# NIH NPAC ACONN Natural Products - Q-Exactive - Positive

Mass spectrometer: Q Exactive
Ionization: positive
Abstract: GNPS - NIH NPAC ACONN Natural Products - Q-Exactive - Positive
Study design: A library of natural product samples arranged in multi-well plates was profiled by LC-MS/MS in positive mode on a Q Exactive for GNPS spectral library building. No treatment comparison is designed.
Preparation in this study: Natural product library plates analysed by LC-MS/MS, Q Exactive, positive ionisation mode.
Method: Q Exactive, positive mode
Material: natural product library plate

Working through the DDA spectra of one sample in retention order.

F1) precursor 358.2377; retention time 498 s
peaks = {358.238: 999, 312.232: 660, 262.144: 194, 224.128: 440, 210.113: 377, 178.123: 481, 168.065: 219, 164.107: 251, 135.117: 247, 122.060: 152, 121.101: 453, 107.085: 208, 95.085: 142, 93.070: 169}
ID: Ion formula C22H32NO3+; adduct and structure open. (p = 0.99).
Peak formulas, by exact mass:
93.070 C7H9+
95.085 C7H11+
107.085 C8H11+
121.101 C9H13+
122.060 C7H8NO+
135.117 C10H15+
164.107 C10H14NO+ loss of C12H18O2
168.065 C8H10NO3+ loss of C14H22
178.123 C11H16NO+ loss of C11H16O2
210.113 C11H16NO3+ loss of C11H16
224.128 C12H18NO3+ loss of C10H14
262.144 C15H20NO3+ loss of C7H12
312.232 C21H30NO+ loss of CH2O2
358.238 C22H32NO3+ precursor

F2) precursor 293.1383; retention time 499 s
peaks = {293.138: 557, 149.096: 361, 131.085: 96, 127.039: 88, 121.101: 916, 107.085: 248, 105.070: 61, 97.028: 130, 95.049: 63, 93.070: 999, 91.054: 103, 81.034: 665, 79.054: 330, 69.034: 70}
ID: Ion formula C16H21O5+; adduct and structure open. (p = 0.99).
Peak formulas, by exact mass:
69.034 C4H5O+
79.054 C6H7+
81.034 C5H5O+
91.054 C7H7+
93.070 C7H9+
95.049 C6H7O+ loss of C10H14O4
97.028 C5H5O2+ loss of C11H16O3
105.070 C8H9+ loss of C8H12O5
107.085 C8H11+ loss of C8H10O5
121.101 C9H13+ loss of C7H8O5
127.039 C6H7O3+ loss of C10H14O2
131.085 C10H11+ loss of C6H10O5
149.096 C10H13O+ loss of C6H8O4
293.138 C16H21O5+ precursor

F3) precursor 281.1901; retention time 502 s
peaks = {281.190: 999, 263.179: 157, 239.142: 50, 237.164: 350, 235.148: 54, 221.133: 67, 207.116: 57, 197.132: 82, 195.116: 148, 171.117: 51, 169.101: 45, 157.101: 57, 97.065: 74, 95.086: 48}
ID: Ion formula C20H25O+; adduct and structure open. (p = 0.99).
Peak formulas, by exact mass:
95.086 C7H11+ loss of C13H14O
97.065 C6H9O+ loss of C14H16
157.101 C12H13+ loss of C8H12O
169.101 C13H13+ loss of C7H12O
171.117 C13H15+ loss of C7H10O
195.116 C15H15+ loss of C5H10O
197.132 C15H17+ loss of C5H8O
207.116 C16H15+ loss of C4H10O
221.133 C17H17+ loss of C3H8O
235.148 C18H19+ loss of C2H6O
237.164 C18H21+ loss of C2H4O
239.142 C17H19O+ loss of C3H6
263.179 C20H23+ loss of H2O
281.190 C20H25O+ precursor

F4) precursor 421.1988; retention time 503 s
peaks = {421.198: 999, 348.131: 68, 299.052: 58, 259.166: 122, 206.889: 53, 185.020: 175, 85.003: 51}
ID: Ion formula C24H30NaO5+; adduct and structure open. (p = 0.92).
Peak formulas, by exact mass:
185.020 C9H6NaO3+
259.166 C15H24NaO2+ loss of C9H6O3
421.198 C24H30NaO5+ precursor

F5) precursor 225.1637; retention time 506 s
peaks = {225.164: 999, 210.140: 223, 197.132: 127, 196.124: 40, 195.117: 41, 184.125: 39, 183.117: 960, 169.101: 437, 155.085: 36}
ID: Ion formula C17H21+; adduct and structure open. (p = 1.00).
Peak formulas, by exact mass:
169.101 C13H13+ loss of C4H8
183.117 C14H15+ loss of C3H6
195.117 C15H15+ loss of C2H6
197.132 C15H17+ loss of C2H4
210.140 C16H18+•
225.164 C17H21+ precursor

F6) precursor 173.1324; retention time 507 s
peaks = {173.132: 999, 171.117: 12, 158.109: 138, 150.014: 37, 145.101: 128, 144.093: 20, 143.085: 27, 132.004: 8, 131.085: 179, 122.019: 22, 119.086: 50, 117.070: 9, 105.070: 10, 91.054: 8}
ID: Ion formula C13H17+; adduct and structure open. (p = 1.00).
Peak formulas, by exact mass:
91.054 C7H7+ loss of C6H10
105.070 C8H9+ loss of C5H8
117.070 C9H9+ loss of C4H8
119.086 C9H11+ loss of C4H6
131.085 C10H11+ loss of C3H6
143.085 C11H11+ loss of C2H6
144.093 C11H12+•
145.101 C11H13+ loss of C2H4
158.109 C12H14+•
173.132 C13H17+ precursor

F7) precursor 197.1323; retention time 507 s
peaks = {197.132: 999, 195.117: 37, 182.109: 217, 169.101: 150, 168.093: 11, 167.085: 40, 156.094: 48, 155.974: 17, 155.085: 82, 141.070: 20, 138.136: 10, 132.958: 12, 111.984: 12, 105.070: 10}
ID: Ion formula C15H17+; adduct and structure open. (p = 1.00).
Peak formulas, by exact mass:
105.070 C8H9+ loss of C7H8
141.070 C11H9+ loss of C4H8
155.085 C12H11+ loss of C3H6
156.094 C12H12+•
167.085 C13H11+ loss of C2H6
169.101 C13H13+ loss of C2H4
182.109 C14H14+•
197.132 C15H17+ precursor

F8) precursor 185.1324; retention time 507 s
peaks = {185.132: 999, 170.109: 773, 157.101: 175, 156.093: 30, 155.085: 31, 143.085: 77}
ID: Ion formula C14H17+; adduct and structure open. (p = 1.00).
Peak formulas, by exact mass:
143.085 C11H11+ loss of C3H6
157.101 C12H13+ loss of C2H4
170.109 C13H14+•
185.132 C14H17+ precursor

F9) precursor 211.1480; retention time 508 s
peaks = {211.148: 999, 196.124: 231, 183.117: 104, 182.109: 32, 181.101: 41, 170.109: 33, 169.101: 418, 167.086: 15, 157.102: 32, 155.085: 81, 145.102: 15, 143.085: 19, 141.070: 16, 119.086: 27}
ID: Ion formula C16H19+; adduct and structure open. (p = 1.00).
Peak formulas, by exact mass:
119.086 C9H11+ loss of C7H8
143.085 C11H11+ loss of C5H8
155.085 C12H11+ loss of C4H8
157.102 C12H13+ loss of C4H6
169.101 C13H13+ loss of C3H6
181.101 C14H13+ loss of C2H6
183.117 C14H15+ loss of C2H4
196.124 C15H16+•
211.148 C16H19+ precursor

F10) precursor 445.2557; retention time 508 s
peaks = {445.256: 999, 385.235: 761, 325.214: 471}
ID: C24H38NaO6+; most likely C24H38O6 as [M+Na]+. No structure assigned. Likely class: Prenol lipids. (p = 0.98).
Peak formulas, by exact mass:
325.214 C20H30NaO2+ loss of C4H8O4
385.235 C22H34NaO4+ loss of C2H4O2
445.256 C24H38NaO6+ precursor

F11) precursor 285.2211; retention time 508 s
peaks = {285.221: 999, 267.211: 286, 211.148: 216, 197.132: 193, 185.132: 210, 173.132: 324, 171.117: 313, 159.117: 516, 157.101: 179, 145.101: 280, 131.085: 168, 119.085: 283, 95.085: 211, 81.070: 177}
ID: Ion formula C20H29O+; adduct and structure open. (p = 1.00).
Peak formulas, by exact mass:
81.070 C6H9+
95.085 C7H11+ loss of C13H18O
119.085 C9H11+ loss of C11H18O
131.085 C10H11+ loss of C10H18O
145.101 C11H13+ loss of C9H16O
157.101 C12H13+ loss of C8H16O
159.117 C12H15+ loss of C8H14O
171.117 C13H15+ loss of C7H14O
173.132 C13H17+ loss of C7H12O
185.132 C14H17+ loss of C6H12O
197.132 C15H17+ loss of C5H12O
211.148 C16H19+ loss of C4H10O
267.211 C20H27+ loss of H2O
285.221 C20H29O+ precursor

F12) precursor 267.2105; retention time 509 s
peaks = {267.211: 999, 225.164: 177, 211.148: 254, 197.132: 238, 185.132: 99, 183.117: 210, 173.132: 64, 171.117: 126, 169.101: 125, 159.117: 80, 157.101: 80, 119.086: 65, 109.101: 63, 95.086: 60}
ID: Ion formula C20H27+; adduct and structure open. (p = 1.00) May be an in-source fragment of F11.
Peak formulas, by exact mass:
95.086 C7H11+ loss of C13H16
109.101 C8H13+ loss of C12H14
119.086 C9H11+ loss of C11H16
157.101 C12H13+ loss of C8H14
159.117 C12H15+ loss of C8H12
169.101 C13H13+ loss of C7H14
171.117 C13H15+ loss of C7H12
173.132 C13H17+ loss of C7H10
183.117 C14H15+ loss of C6H12
185.132 C14H17+ loss of C6H10
197.132 C15H17+ loss of C5H10
211.148 C16H19+ loss of C4H8
225.164 C17H21+ loss of C3H6
267.211 C20H27+ precursor

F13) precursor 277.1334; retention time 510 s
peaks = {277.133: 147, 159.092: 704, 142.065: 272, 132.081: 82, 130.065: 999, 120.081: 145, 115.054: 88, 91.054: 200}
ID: Ion formula C18H17N2O+; adduct and structure open. (p = 0.99).
Peak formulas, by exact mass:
91.054 C7H7+ loss of C11H10N2O
115.054 C9H7+ loss of C9H10N2O
120.081 C8H10N+ loss of C10H7NO
130.065 C9H8N+ loss of C9H9NO
132.081 C9H10N+ loss of C9H7NO
142.065 C10H8N+ loss of C8H9NO
159.092 C10H11N2+ loss of C8H6O
277.133 C18H17N2O+ precursor

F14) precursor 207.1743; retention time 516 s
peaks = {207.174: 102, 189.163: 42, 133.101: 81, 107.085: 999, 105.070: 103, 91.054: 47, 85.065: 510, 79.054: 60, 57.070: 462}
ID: Ion formula C14H23O+; adduct and structure open. (p = 1.00).
Peak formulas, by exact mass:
57.070 C4H9+ loss of C10H14O
79.054 C6H7+ loss of C8H16O
85.065 C5H9O+ loss of C9H14
91.054 C7H7+ loss of C7H16O
105.070 C8H9+ loss of C6H14O
107.085 C8H11+ loss of C6H12O
133.101 C10H13+ loss of C4H10O
189.163 C14H21+ loss of H2O
207.174 C14H23O+ precursor

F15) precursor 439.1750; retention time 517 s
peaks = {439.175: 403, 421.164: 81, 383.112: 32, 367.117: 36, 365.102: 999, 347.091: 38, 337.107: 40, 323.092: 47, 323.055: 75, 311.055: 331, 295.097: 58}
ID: C25H27O7+; most likely C25H26O7 as [M+H]+. No structure assigned. Likely class: Flavonoids. (p = 0.96).
Peak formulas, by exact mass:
295.097 C18H15O4+ loss of C7H12O3
311.055 C17H11O6+ loss of C8H16O
323.055 C18H11O6+ loss of C7H16O
323.092 C19H15O5+ loss of C6H12O2
337.107 C20H17O5+ loss of C5H10O2
365.102 C21H17O6+ loss of C4H10O
421.164 C25H25O6+ loss of H2O
439.175 C25H27O7+ precursor

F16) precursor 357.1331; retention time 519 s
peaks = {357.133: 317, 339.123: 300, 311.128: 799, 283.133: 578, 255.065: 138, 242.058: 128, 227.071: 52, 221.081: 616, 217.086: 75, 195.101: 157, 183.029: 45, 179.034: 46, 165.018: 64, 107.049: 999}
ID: C20H21O6+; most likely C20H20O6 as [M+H]+. No structure assigned. (p = 0.91).
Peak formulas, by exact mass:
107.049 C7H7O+
165.018 C8H5O4+ loss of C12H16O2
179.034 C9H7O4+ loss of C11H14O2
183.029 C8H7O5+ loss of C12H14O
195.101 C11H15O3+ loss of C9H6O3
217.086 C13H13O3+ loss of C7H8O3
221.081 C12H13O4+ loss of C8H8O2
227.071 C14H11O3+ loss of C6H10O3
242.058 C14H10O4+•
255.065 C15H11O4+ loss of C5H10O2
283.133 C18H19O3+ loss of C2H2O3
311.128 C19H19O4+ loss of CH2O2
339.123 C20H19O5+ loss of H2O
357.133 C20H21O6+ precursor

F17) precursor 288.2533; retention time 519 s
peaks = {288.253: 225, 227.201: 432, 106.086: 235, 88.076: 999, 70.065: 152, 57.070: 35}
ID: C16H33NO3, seen as [M+H]+. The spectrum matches Lauryl diethanolamide, CCCCCCCCCCCC(=O)N(CCO)CCO (MSI level 2). Chain isomers are possible. (Lipids and lipid-like molecules / Fatty Acyls).
Peak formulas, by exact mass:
70.065 C4H8N+
88.076 C4H10NO+
106.086 C4H12NO2+ loss of C12H22O
227.201 C14H27O2+ loss of C2H7NO
288.253 C16H34NO3+ precursor

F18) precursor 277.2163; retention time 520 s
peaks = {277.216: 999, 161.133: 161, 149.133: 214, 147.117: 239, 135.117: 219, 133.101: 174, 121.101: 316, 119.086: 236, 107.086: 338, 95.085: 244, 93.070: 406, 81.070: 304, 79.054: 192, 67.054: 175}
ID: Ion formula C18H29O2+; adduct and structure open. Likely class: Fatty Acyls. (p = 1.00).
Peak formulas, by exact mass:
67.054 C5H7+
79.054 C6H7+ loss of C12H22O2
81.070 C6H9+ loss of C12H20O2
93.070 C7H9+ loss of C11H20O2
95.085 C7H11+ loss of C11H18O2
107.086 C8H11+ loss of C10H18O2
119.086 C9H11+ loss of C9H18O2
121.101 C9H13+ loss of C9H16O2
133.101 C10H13+ loss of C8H16O2
135.117 C10H15+ loss of C8H14O2
147.117 C11H15+ loss of C7H14O2
149.133 C11H17+ loss of C7H12O2
161.133 C12H17+ loss of C6H12O2
277.216 C18H29O2+ precursor

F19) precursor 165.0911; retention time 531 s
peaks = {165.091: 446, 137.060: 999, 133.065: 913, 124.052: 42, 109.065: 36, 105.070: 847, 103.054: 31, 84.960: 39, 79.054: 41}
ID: Ion formula C10H13O2+; adduct and structure open. Likely class: Phenols. (p = 1.00).
Peak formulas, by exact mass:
79.054 C6H7+ loss of C4H6O2
105.070 C8H9+ loss of C2H4O2
133.065 C9H9O+ loss of CH4O
137.060 C8H9O2+ loss of C2H4
165.091 C10H13O2+ precursor

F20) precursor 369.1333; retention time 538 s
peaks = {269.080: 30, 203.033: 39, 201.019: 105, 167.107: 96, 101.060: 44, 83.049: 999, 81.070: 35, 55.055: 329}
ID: Ion formula C21H21O6+; adduct and structure open. Likely class: Coumarins and derivatives. (p = 1.00).
Peak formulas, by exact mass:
55.055 C4H7+
83.049 C5H7O+
101.060 C5H9O2+
167.107 C10H15O2+
